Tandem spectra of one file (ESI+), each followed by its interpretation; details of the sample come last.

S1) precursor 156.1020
1) 57.070 → 35
2) 58.066 → 54 C3H8N+ (C5H6O2 lost)
3) 79.055 → 44 C6H7+ (C2H7NO2 lost)
4) 81.070 → 34
5) 96.081 → 125 C6H10N+ (C2H4O2 lost)
6) 100.113 → 138 C6H14N+ (C2O2 lost)
7) 106.065 → 54 C7H8N+ (CH6O2 lost)
8) 108.928 → 32
9) 111.081 → 66 C7H11O+ (CH3NO lost)
10) 114.056 → 45 C5H8NO2+ (C3H6 lost)
11) 124.076 → 999 C7H10NO+ (CH4O lost)
12) 128.107 → 120 C7H14NO+ (CO lost)
13) 132.977 → 39
14) 138.091 → 53 C8H12NO+ (H2O lost)
15) 139.075 → 68 C8H11O2+ (NH3 lost)
16) 156.102 → 568 C8H14NO2+ precursor
The ion is C8H14NO2+. RT 3.6 min.

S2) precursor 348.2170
1) 74.097 → 34 C4H12N+
2) 96.081 → 17
3) 107.086 → 14
4) 124.112 → 102 C8H14N+
5) 244.206 → 15
6) 270.184 → 14
7) 298.181 → 19
8) 304.227 → 22
9) 316.124 → 15
10) 316.191 → 571 C19H26NO3+ (CH4O lost)
11) 330.208 → 17
12) 348.217 → 999 C20H30NO4+ precursor
Likely formula C20H29NO4 ([M+H]+, ion C20H30NO4+). RT 3.8 min.

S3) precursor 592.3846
1) 74.097 → 87 C4H12N+
2) 96.081 → 23
3) 122.097 → 122 C8H12N+
4) 140.107 → 999 C8H14NO+
5) 218.206 → 35
6) 218.232 → 53
7) 574.373 → 114
8) 592.384 → 593 C33H54NO8+ precursor
The ion is C33H54NO8+. RT 4.7 min.

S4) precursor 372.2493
1) 57.071 → 24
2) 74.097 → 207 C4H12N+
3) 83.086 → 38
4) 100.076 → 50 C5H10NO+
5) 100.112 → 239 C6H14N+
6) 111.044 → 97 C6H7O2+
7) 128.071 → 185 C6H10NO2+
8) 140.070 → 68 C7H10NO2+
9) 147.117 → 23
10) 182.154 → 328 C11H20NO+ (C7H14N2O4 lost)
11) 209.165 → 43 C12H21N2O+ (C6H13NO4 lost)
12) 210.149 → 999 C12H20NO2+ (C6H14N2O3 lost)
13) 227.175 → 101 C12H23N2O2+ (C6H11NO3 lost)
14) 228.160 → 195 C12H22NO3+ (C6H12N2O2 lost)
15) 245.186 → 86 C12H25N2O3+ (C6H9NO2 lost)
16) 337.212 → 195
17) 354.240 → 51 C18H32N3O4+ (H2O lost)
18) 355.223 → 55 C18H31N2O5+ (NH3 lost)
Likely formula C18H33N3O5 ([M+H]+, ion C18H34N3O5+). Likely class: Fatty Acyls. RT 3.3 min.

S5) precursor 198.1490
1) 57.071 → 154 C4H9+ (C7H11NO2 lost)
2) 67.055 → 209 C5H7+ (C6H13NO2 lost)
3) 69.071 → 989 C5H9+ (C6H11NO2 lost)
4) 79.055 → 190 C6H7+ (C5H13NO2 lost)
5) 81.070 → 257 C6H9+ (C5H11NO2 lost)
6) 83.086 → 197 C6H11+ (C5H9NO2 lost)
7) 93.070 → 425 C7H9+ (C4H11NO2 lost)
8) 95.086 → 225 C7H11+ (C4H9NO2 lost)
9) 97.065 → 311 C6H9O+ (C5H11NO lost)
10) 100.076 → 202 C5H10NO+ (C6H10O lost)
11) 107.086 → 436 C8H11+ (C3H9NO2 lost)
12) 111.117 → 195 C8H15+ (C3H5NO2 lost)
13) 114.092 → 158 C6H12NO+ (C5H8O lost)
14) 135.117 → 910 C10H15+ (CH5NO2 lost)
15) 152.143 → 701 C10H18N+ (CH2O2 lost)
16) 153.127 → 387 C10H17O+ (CH3NO lost)
17) 170.154 → 198 C10H20NO+ (CO lost)
18) 198.149 → 999 C11H20NO2+ precursor
The ion is C11H20NO2+. RT 5.1 min.

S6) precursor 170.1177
1) 55.055 → 480 C4H7+ (C5H9NO2 lost)
2) 57.071 → 145
3) 67.055 → 253 C5H7+ (C4H9NO2 lost)
4) 79.055 → 360 C6H7+ (C3H9NO2 lost)
5) 81.071 → 174 C6H9+ (C3H7NO2 lost)
6) 83.086 → 810 C6H11+ (C3H5NO2 lost)
7) 86.061 → 155 C4H8NO+ (C5H8O lost)
8) 93.070 → 186 C7H9+ (C2H7NO2 lost)
9) 97.102 → 999 C7H13+ (C2H3NO2 lost)
10) 100.113 → 128 C6H14N+ (C3H2O2 lost)
11) 107.086 → 767 C8H11+ (CH5NO2 lost)
12) 124.112 → 410 C8H14N+ (CH2O2 lost)
13) 125.096 → 738 C8H13O+ (CH3NO lost)
14) 128.951 → 271
15) 135.081 → 287 C9H11O+ (H2O + NH3 lost)
16) 142.123 → 259
17) 146.961 → 201
18) 170.118 → 376 C9H16NO2+ precursor
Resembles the [M+H-H2O]+ spectrum of Azelaic acid (O=C(O)CCCCCCCC(=O)O, m/z 171.1016); the precursor differs by +HN -O. Ion formula C9H16NO2+. The scaffold is a hypothesis. RT 4.8 min.

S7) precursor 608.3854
1) 73.065 → 20
2) 87.045 → 120 C4H7O2+
3) 89.060 → 999 C4H9O2+ from *CCOCCO
4) 131.070 → 23
5) 133.086 → 414 C6H13O3+ from *CCOCCOCCO
6) 177.112 → 72 C8H17O4+ from *CCOCCOCCOCCO
[M+NH4]+ of C26H54O14: HO-PEG13-OH, OCCOCCOCCOCCOCCOCCOCCOCCOCCOCCOCCOCCOCCO. Likely class: Organooxygen compounds. RT 4.3 min.
Candidates for C26H54O14 [M+NH4]+, with the chance of each: 0.97 HO-PEG13-OH, OCCOCCOCCOCCOCCOCCOCCOCCOCCOCCOCCOCCOCCO | 0.03 not listed

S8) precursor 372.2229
1) 59.050 → 242 C3H7O+
2) 74.097 → 324
3) 87.045 → 51 C4H7O2+
4) 89.060 → 353 C4H9O2+
5) 91.058 → 33
6) 103.039 → 45 C4H7O3+
7) 103.076 → 38
8) 117.055 → 999 C5H9O3+
9) 133.086 → 158 C6H13O3+
10) 161.081 → 55 C7H13O4+
11) 177.113 → 41 C8H17O4+ (C7H17NO5 lost)
12) 182.153 → 34
13) 210.149 → 70 C12H20NO2+ (C3H14O7 lost)
14) 224.222 → 33
15) 273.111 → 38
16) 319.119 → 29
17) 337.127 → 51
18) 372.219 → 134
The ion is C15H34NO9+. Likely class: Carboxylic acids and derivatives. RT 3.3 min.

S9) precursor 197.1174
1) 93.070 → 133 C7H9+ (C4H8O3 lost)
2) 95.050 → 76 C6H7O+ (C5H10O2 lost)
3) 95.086 → 74 C7H11+ (C4H6O3 lost)
4) 105.070 → 100 C8H9+ (C3H8O3 lost)
5) 107.086 → 393 C8H11+ (C3H6O3 lost)
6) 109.065 → 77 C7H9O+ (C4H8O2 lost)
7) 109.101 → 90 C8H13+ (C3H4O3 lost)
8) 123.045 → 79 C7H7O2+ (C4H10O lost)
9) 123.080 → 72 C8H11O+ (C3H6O2 lost)
10) 133.101 → 404 C10H13+ (CH2O2 + H2O lost)
11) 135.117 → 472 C10H15+ (CH2O3 lost)
12) 137.059 → 89 C8H9O2+ (C3H8O lost)
13) 137.096 → 91 C9H13O+ (C2H4O2 lost)
14) 151.075 → 73 C9H11O2+ (C2H6O lost)
15) 151.111 → 111 C10H15O+ (CH2O2 lost)
16) 161.096 → 388 C11H13O+ (2 H2O lost)
17) 179.107 → 999 C11H15O2+ (H2O lost)
18) 197.116 → 647 C11H17O3+ precursor
Neutral formula C11H16O3 ([M+H]+); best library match Loliolide, SMILES CC1(C)CC(O)CC2(C)OC(=O)C=C12. Belongs to Benzofurans. RT 3.8 min.

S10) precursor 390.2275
1) 74.097 → 221 C4H12N+
2) 93.070 → 21 C7H9+
3) 107.086 → 62 C8H11+
4) 112.899 → 15
5) 125.096 → 30 C8H13O+
6) 153.091 → 35 C9H13O2+
7) 166.038 → 17
8) 220.133 → 169 C13H18NO2+ (C9H14O3 lost)
9) 258.055 → 15
10) 303.326 → 17
11) 326.148 → 16
12) 330.206 → 21
13) 344.154 → 18
14) 346.239 → 107 C21H32NO3+ (CO2 lost)
15) 390.227 → 999 C22H32NO5+ precursor
The ion is C22H32NO5+. RT 4.0 min.

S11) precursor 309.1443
1) 137.060 → 138 C8H9O2+ (C7H12N2O3 lost)
2) 145.101 → 129 C11H13+ (C4H8N2O5 lost)
3) 147.117 → 355 C11H15+ (C4H6N2O5 lost)
4) 173.096 → 150 C12H13O+ (C3H8N2O4 lost)
5) 175.075 → 128 C11H11O2+ (C4H10N2O3 lost)
6) 175.112 → 166 C12H15O+ (C3H6N2O4 lost)
7) 189.091 → 121 C12H13O2+ (C3H8N2O3 lost)
8) 201.091 → 214 C13H13O2+ (C2H8N2O3 lost)
9) 203.107 → 140 C13H15O2+ (C2H6N2O3 lost)
10) 217.087 → 118 C13H13O3+ (C2H8N2O2 lost)
11) 218.117 → 664 C13H16NO2+ (C2H5NO3 lost)
12) 218.195 → 214
13) 245.124 → 138
14) 246.112 → 999 C14H16NO3+ (CH5NO2 lost)
15) 274.107 → 175 C15H16NO4+ (H2O + NH3 lost)
16) 291.131 → 181
17) 292.118 → 457 C15H18NO5+ (NH3 lost)
18) 309.144 → 549 C15H21N2O5+ precursor
The ion is C15H21N2O5+. RT 3.1 min.

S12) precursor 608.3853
1) 87.045 → 122 C4H7O2+
2) 89.060 → 999 C4H9O2+
3) 131.071 → 24
4) 133.086 → 426 C6H13O3+
5) 177.112 → 84 C8H17O4+
Tentative: HO-PEG13-OH (C26H54O14, [M+NH4]+), OCCOCCOCCOCCOCCOCCOCCOCCOCCOCCOCCOCCOCCO, or a close isomer. RT 3.9 min.

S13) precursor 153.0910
1) 55.019 → 80 C3H3O+ (C6H10O lost)
2) 55.055 → 139 C4H7+ (C5H6O2 lost)
3) 67.055 → 129 C5H7+ (C4H6O2 lost)
4) 79.055 → 756 C6H7+ (C3H6O2 lost)
5) 81.071 → 268 C6H9+ (C3H4O2 lost)
6) 91.055 → 83 C7H7+ (C2H6O2 lost)
7) 93.070 → 286 C7H9+ (C2H4O2 lost)
8) 97.065 → 84 C6H9O+ (C3H4O lost)
9) 97.102 → 132 C7H13+ (C2O2 lost)
10) 107.050 → 57 C7H7O+ (C2H6O lost)
11) 107.086 → 999 C8H11+ (CH2O2 lost)
12) 109.065 → 56 C7H9O+ (C2H4O lost)
13) 111.044 → 66 C6H7O2+ (C3H6 lost)
14) 111.081 → 206 C7H11O+ (C2H2O lost)
15) 125.060 → 95 C7H9O2+ (C2H4 lost)
16) 125.096 → 773 C8H13O+ (CO lost)
17) 135.081 → 394 C9H11O+ (H2O lost)
18) 153.091 → 651 C9H13O2+ precursor
The ion is C9H13O2+. RT 3.4 min.

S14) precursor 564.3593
1) 74.097 → 25
2) 87.045 → 104 C4H7O2+
3) 89.060 → 999 C4H9O2+
4) 131.070 → 24 C6H11O3+
5) 133.086 → 418 C6H13O3+
6) 177.112 → 87 C8H17O4+
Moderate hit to dodecaethylene glycol, O(CCOCCO)CCOCCOCCOCCOCCOCCOCCOCCOCCOCCO; C24H50O13 as [M+NH4]+. The formula is firmer than the structure. Compound class: Organooxygen compounds. RT 4.1 min.

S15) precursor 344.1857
1) 74.097 → 125 C4H12N+
2) 89.060 → 29
3) 148.112 → 999 C10H14N+ (C10H12O4 lost)
4) 243.101 → 35
5) 344.185 → 843 C20H26NO4+ precursor
The ion is C20H26NO4+. RT 3.2 min.

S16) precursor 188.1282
1) 58.066 → 78 C3H8N+ (C6H10O3 lost)
2) 69.071 → 38
3) 97.102 → 39
4) 107.086 → 50 C8H11+ (CH7NO3 lost)
5) 114.092 → 999 C6H12NO+ (C3H6O2 lost)
6) 118.066 → 46 C8H8N+ (CH10O3 lost)
7) 118.086 → 67 C5H12NO2+ (C4H6O lost)
8) 125.096 → 58 C8H13O+ (CH5NO2 lost)
9) 128.107 → 32
10) 132.081 → 66
11) 142.065 → 33
12) 142.123 → 30
13) 149.045 → 77
14) 153.092 → 41 C9H13O2+ (H2O + NH3 lost)
15) 160.075 → 148
16) 167.055 → 220
17) 170.060 → 48
18) 170.117 → 139 C9H16NO2+ (H2O lost)
The ion is C9H18NO3+. RT 3.4 min.

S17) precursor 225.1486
1) 81.070 → 50 C6H9+ (C7H12O3 lost)
2) 85.029 → 999 C4H5O2+ (C9H16O lost)
3) 95.086 → 52 C7H11+ (C6H10O3 lost)
4) 99.045 → 57 C5H7O2+ (C8H14O lost)
5) 107.086 → 132 C8H11+ (C5H10O3 lost)
6) 109.065 → 55 C7H9O+ (C6H12O2 lost)
7) 121.101 → 91 C9H13+ (C4H8O3 lost)
8) 123.081 → 57 C8H11O+ (C5H10O2 lost)
9) 123.117 → 491 C9H15+ (C4H6O3 lost)
10) 125.096 → 72 C8H13O+ (C5H8O2 lost)
11) 151.076 → 111 C9H11O2+ (C4H10O lost)
12) 165.091 → 52 C10H13O2+ (C3H8O lost)
13) 167.107 → 75 C10H15O2+ (C3H6O lost)
14) 179.106 → 45
15) 207.102 → 51
16) 207.138 → 458 C13H19O2+ (H2O lost)
17) 218.267 → 86
18) 225.149 → 76 C13H21O3+ precursor
The ion is C13H21O3+. RT 4.4 min.

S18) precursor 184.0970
1) 75.101 → 20
2) 96.045 → 23
3) 96.081 → 29
4) 110.060 → 55 C6H8NO+ (C3H6O2 lost)
5) 110.096 → 22
6) 122.096 → 33
7) 124.076 → 999 C7H10NO+ (C2H4O2 lost)
8) 125.060 → 21
9) 128.144 → 31
10) 138.091 → 226 C8H12NO+ (CH2O2 lost)
11) 155.977 → 23
12) 166.086 → 215 C9H12NO2+ (H2O lost)
13) 184.097 → 437 C9H14NO3+ precursor
Likely formula C9H13NO3 ([M+H]+, ion C9H14NO3+). RT 3.3 min.
Candidates for C9H13NO3 [M+H]+, with the chance of each: 0.07 CC1(C)OC(=O)C2C(=O)NCCC21 | 0.04 O=C(O)CC12CCCN1C(=O)CC2 (in silico) | 0.89 not listed

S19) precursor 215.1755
1) 71.086 → 89 C5H11+ (C6H12N2O2 lost)
2) 72.937 → 40
3) 74.097 → 83 C4H12N+ (C7H11NO2 lost)
4) 88.113 → 133 C5H14N+ (C6H9NO2 lost)
5) 100.076 → 94 C5H10NO+ (C6H13NO lost)
6) 105.070 → 37
7) 111.045 → 72 C6H7O2+ (C5H16N2 lost)
8) 128.071 → 117 C6H10NO2+ (C5H13N lost)
9) 136.953 → 37
10) 143.085 → 57
11) 159.081 → 62
12) 159.117 → 74
13) 169.102 → 80
14) 170.154 → 999 C10H20NO+ (CH3NO lost)
15) 173.096 → 97
16) 187.076 → 44
17) 187.112 → 70
18) 198.149 → 925 C11H20NO2+ (NH3 lost)
Likely formula C11H22N2O2 ([M+H]+, ion C11H23N2O2+). Likely class: Fatty Acyls. RT 4.0 min.
Candidates for C11H22N2O2 [M+H]+, with the chance of each: 0.38 N'-pentylhexanediamide, CCCCCNC(=O)CCCCC(N)=O | 0.07 CCC(C)CNC(=O)CCCCC(N)=O (in silico) | 0.04 N'-(3-methylbutyl)hexanediamide, CC(C)CCNC(=O)CCCCC(N)=O | 0.51 not listed

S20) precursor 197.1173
1) 91.055 → 35 C7H7+ (C4H10O3 lost)
2) 93.070 → 126 C7H9+ (C4H8O3 lost)
3) 95.050 → 46 C6H7O+ (C5H10O2 lost)
4) 105.070 → 68 C8H9+ (C3H8O3 lost)
5) 107.086 → 428 C8H11+ (C3H6O3 lost)
6) 109.065 → 40 C7H9O+ (C4H8O2 lost)
7) 109.102 → 46 C8H13+ (C3H4O3 lost)
8) 113.060 → 31 C6H9O2+ (C5H8O lost)
9) 119.086 → 49 C9H11+ (C2H6O3 lost)
10) 121.065 → 46 C8H9O+ (C3H8O2 lost)
11) 133.101 → 423 C10H13+ (CH2O2 + H2O lost)
12) 135.117 → 518 C10H15+ (CH2O3 lost)
13) 137.060 → 46 C8H9O2+ (C3H8O lost)
14) 137.096 → 75 C9H13O+ (C2H4O2 lost)
15) 151.112 → 67 C10H15O+ (CH2O2 lost)
16) 161.096 → 284 C11H13O+ (2 H2O lost)
17) 179.107 → 999 C11H15O2+ (H2O lost)
18) 197.117 → 774 C11H17O3+ precursor
Loliolide, C11H16O3, [M+H]+, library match (level 2). SMILES CC1(C)CC(O)CC2(C)OC(=O)C=C12. Belongs to Organoheterocyclic compounds > Benzofurans. RT 4.2 min.

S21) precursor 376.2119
1) 69.034 → 19 C4H5O+
2) 74.097 → 160 C4H12N+
3) 85.065 → 23 C5H9O+
4) 93.070 → 34 C7H9+
5) 107.086 → 70 C8H11+
6) 109.065 → 35 C7H9O+
7) 111.081 → 18 C7H11O+
8) 125.096 → 45 C8H13O+
9) 153.090 → 52 C9H13O2+
10) 206.097 → 25 C15H12N+ (C6H18O5 lost)
11) 206.118 → 344 C12H16NO2+ (C9H14O3 lost)
12) 224.250 → 19
13) 270.119 → 18
14) 332.222 → 65 C20H30NO3+ (CO2 lost)
15) 348.158 → 18
16) 358.205 → 86
17) 360.772 → 16
18) 376.211 → 999 C21H30NO5+ precursor
The ion is C21H30NO5+. RT 4.1 min.

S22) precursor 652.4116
1) 73.065 → 28 C4H9O+
2) 87.045 → 114 C4H7O2+
3) 89.060 → 999 C4H9O2+
4) 131.071 → 27 C6H11O3+
5) 133.086 → 445 C6H13O3+
6) 177.112 → 87 C8H17O4+
Tentative: HO-PEG14-OH (C28H58O15, [M+NH4]+), OCCOCCOCCOCCOCCOCCOCCOCCOCCOCCOCCOCCOCCOCCO, or a close isomer. RT 4.1 min.

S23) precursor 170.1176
1) 55.055 → 490 C4H7+ (C5H9NO2 lost)
2) 57.071 → 147
3) 67.055 → 265 C5H7+ (C4H9NO2 lost)
4) 69.034 → 96 C4H5O+ (C5H11NO lost)
5) 79.055 → 436 C6H7+ (C3H9NO2 lost)
6) 81.070 → 156 C6H9+ (C3H7NO2 lost)
7) 83.086 → 788 C6H11+ (C3H5NO2 lost)
8) 86.061 → 154 C4H8NO+ (C5H8O lost)
9) 93.070 → 186 C7H9+ (C2H7NO2 lost)
10) 97.102 → 999 C7H13+ (C2H3NO2 lost)
11) 100.113 → 145 C6H14N+ (C3H2O2 lost)
12) 107.086 → 734 C8H11+ (CH5NO2 lost)
13) 124.112 → 402 C8H14N+ (CH2O2 lost)
14) 125.096 → 761 C8H13O+ (CH3NO lost)
15) 135.081 → 315 C9H11O+ (H2O + NH3 lost)
16) 142.123 → 249
17) 153.091 → 112
18) 170.118 → 377 C9H16NO2+ precursor
Level 3: related to the [M+H-H2O]+ ion of Azelaic acid, O=C(O)CCCCCCCC(=O)O, with +HN -O (-0.9840 Da). That gives C9H16NO2+. The link is tentative. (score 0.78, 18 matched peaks). RT 3.3 min.

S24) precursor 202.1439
1) 55.055 → 128 C4H7+ (C6H13NO3 lost)
2) 67.055 → 77 C5H7+ (C5H13NO3 lost)
3) 69.034 → 38
4) 79.055 → 71 C6H7+ (C4H13NO3 lost)
5) 81.071 → 38
6) 83.086 → 239 C6H11+ (C4H9NO3 lost)
7) 93.071 → 62 C7H9+ (C3H11NO3 lost)
8) 97.102 → 532 C7H13+ (C3H7NO3 lost)
9) 107.086 → 348 C8H11+ (C2H9NO3 lost)
10) 109.101 → 34
11) 124.112 → 112 C8H14N+ (C2H6O3 lost)
12) 125.096 → 644 C8H13O+ (C2H7NO2 lost)
13) 135.081 → 261 C9H11O+ (CH9NO2 lost)
14) 142.123 → 182 C8H16NO+ (C2H4O2 lost)
15) 152.107 → 84 C9H14NO+ (CH6O2 lost)
16) 153.091 → 203 C9H13O2+ (CH7NO lost)
17) 170.118 → 999 C9H16NO2+ (CH4O lost)
18) 171.102 → 28
Likely formula C10H19NO3 ([M+H]+, ion C10H20NO3+). Likely class: Fatty Acyls. RT 4.8 min.
Candidates for C10H19NO3 [M+H]+, with the chance of each: 0.42 methyl 9-amino-9-oxononanoate, COC(=O)CCCCCCCC(N)=O | 0.03 10-amino-10-oxodecanoic acid, NC(=O)CCCCCCCCC(=O)O | 0.03 8-amino-3,6-dimethyl-8-oxooctanoic acid, CC(CCC(C)CC(=O)O)CC(N)=O | 0.52 not listed

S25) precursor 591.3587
1) 65.047 → 33
2) 73.066 → 38
3) 74.097 → 125
4) 87.045 → 139 C4H7O2+
5) 89.060 → 999 C4H9O2+ from *CCOCCO
6) 133.086 → 322 C6H13O3+ from *CCOCCOCCO
7) 172.975 → 31
8) 177.112 → 37
9) 189.020 → 32
10) 216.963 → 238
11) 303.312 → 50
12) 377.075 → 36
[M+H]+ of C26H54O14: HO-PEG13-OH, OCCOCCOCCOCCOCCOCCOCCOCCOCCOCCOCCOCCOCCO. Likely class: Organooxygen compounds. RT 3.9 min.
Candidates for C26H54O14 [M+H]+, with the chance of each: 0.93 HO-PEG13-OH, OCCOCCOCCOCCOCCOCCOCCOCCOCCOCCOCCOCCOCCO | 0.07 not listed

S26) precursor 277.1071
1) 121.029 → 999 C7H5O2+ (C8H12O3 lost)
2) 121.065 → 60 C8H9O+ (C7H8O4 lost)
3) 123.044 → 224 C7H7O2+ (C8H10O3 lost)
4) 135.081 → 101 C9H11O+ (C6H6O4 lost)
5) 161.096 → 71 C11H13O+ (C4H4O4 lost)
6) 171.081 → 93 C12H11O+ (C3H6O4 lost)
7) 173.097 → 55 C12H13O+ (C3H4O4 lost)
8) 183.065 → 65 C9H11O4+ (C6H6O lost)
9) 185.097 → 54 C13H13O+ (C2H4O4 lost)
10) 189.091 → 215 C12H13O2+ (C3H4O3 lost)
11) 203.106 → 53 C13H15O2+ (C2H2O3 lost)
12) 213.091 → 57 C14H13O2+ (CH2O2 + H2O lost)
13) 217.086 → 279 C13H13O3+ (C2H4O2 lost)
14) 218.229 → 41
15) 231.102 → 176 C14H15O3+ (CH2O2 lost)
16) 231.138 → 71
17) 259.097 → 82 C15H15O4+ (H2O lost)
18) 277.107 → 54 C15H17O5+ precursor
Likely formula C15H16O5 ([M+H]+, ion C15H17O5+). RT 5.1 min.

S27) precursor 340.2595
1) 55.055 → 36 C4H7+
2) 69.071 → 53 C5H9+
3) 74.097 → 38 C4H12N+
4) 83.086 → 80 C6H11+
5) 96.081 → 43 C6H10N+
6) 100.112 → 862 C6H14N+
7) 114.092 → 204 C6H12NO+
8) 117.139 → 74 C6H17N2+
9) 126.091 → 74 C7H12NO+
10) 195.186 → 34
11) 196.170 → 280 C12H22NO+ (C6H12N2O2 lost)
12) 209.165 → 134 C12H21N2O+ (C6H13NO2 lost)
13) 210.149 → 73 C12H20NO2+ (C6H14N2O lost)
14) 213.196 → 698 C12H25N2O+ (C6H9NO2 lost)
15) 223.144 → 54 C12H19N2O2+ (C6H15NO lost)
16) 226.191 → 150 C12H24N3O+ (C6H10O2 lost)
17) 322.249 → 796
18) 340.259 → 999 C18H34N3O3+ precursor
Likely formula C18H33N3O3 ([M+H]+, ion C18H34N3O3+). RT 3.3 min.
Candidates for C18H33N3O3 [M+H]+, with the chance of each: 0.17 O=C1CCCCCNC(=O)CCCCC(=O)NCCCCCCN1 (in silico) | 0.12 O=C1CCCCCNC(=O)CCCCCNC(=O)CCCCCN1 | 0.71 not listed

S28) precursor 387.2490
1) 69.070 → 77 C5H9+
2) 74.097 → 117 C4H12N+
3) 83.050 → 43 C5H7O+
4) 100.113 → 285 C6H14N+
5) 111.045 → 131 C6H7O2+
6) 114.092 → 495 C6H12NO+
7) 128.071 → 102 C6H10NO2+
8) 129.091 → 64 C7H13O2+
9) 140.071 → 62 C7H10NO2+
10) 146.118 → 91 C7H16NO2+
11) 182.154 → 376 C11H20NO+
12) 210.149 → 999 C12H20NO2+ (C7H15NO4 lost)
13) 227.176 → 58 C12H23N2O2+ (C7H12O4 lost)
14) 228.159 → 193 C12H22NO3+ (C7H13NO3 lost)
15) 242.175 → 581 C13H24NO3+ (C6H11NO3 lost)
16) 259.202 → 51 C13H27N2O3+ (C6H8O3 lost)
17) 337.212 → 125 C18H29N2O4+ (CH6O2 lost)
18) 369.238 → 73
Likely formula C19H34N2O6 ([M+H]+, ion C19H35N2O6+). RT 4.7 min.

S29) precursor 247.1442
1) 131.086 → 32
2) 145.101 → 49 C11H13+ (C3H6N2O2 lost)
3) 148.113 → 33
4) 157.102 → 34
5) 159.081 → 30
6) 159.117 → 65 C12H15+ (C2H4N2O2 lost)
7) 174.091 → 173 C11H12NO+ (C3H7NO lost)
8) 174.128 → 130 C12H16N+ (C2H3NO2 lost)
9) 176.108 → 50 C11H14NO+ (C3H5NO lost)
10) 184.113 → 39
11) 187.112 → 42 C13H15O+ (CH4N2O lost)
12) 200.095 → 40
13) 201.128 → 33
14) 202.123 → 999 C13H16NO+ (CH3NO lost)
15) 212.108 → 72 C14H14NO+ (H2O + NH3 lost)
16) 218.106 → 37
17) 230.118 → 258 C14H16NO2+ (NH3 lost)
18) 247.145 → 403 C14H19N2O2+ precursor
The ion is C14H19N2O2+. RT 4.3 min.

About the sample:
Source given for the study: environmental samples
Mass spectrometer: Q Exactive HF
Preparation in this study: Seawater DOM solid-phase extracted on PPL cartridges; LC-MS/MS in positive mode on a Q Exactive HF.
Extract: PPL solid-phase extraction
Method: LC-MS/MS positive mode, Q Exactive HF
Setting: incubation experiment E1
Material: seawater dissolved organic matter
Title: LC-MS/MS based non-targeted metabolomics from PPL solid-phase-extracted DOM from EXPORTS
Tags: DOM, LC-MS/MS
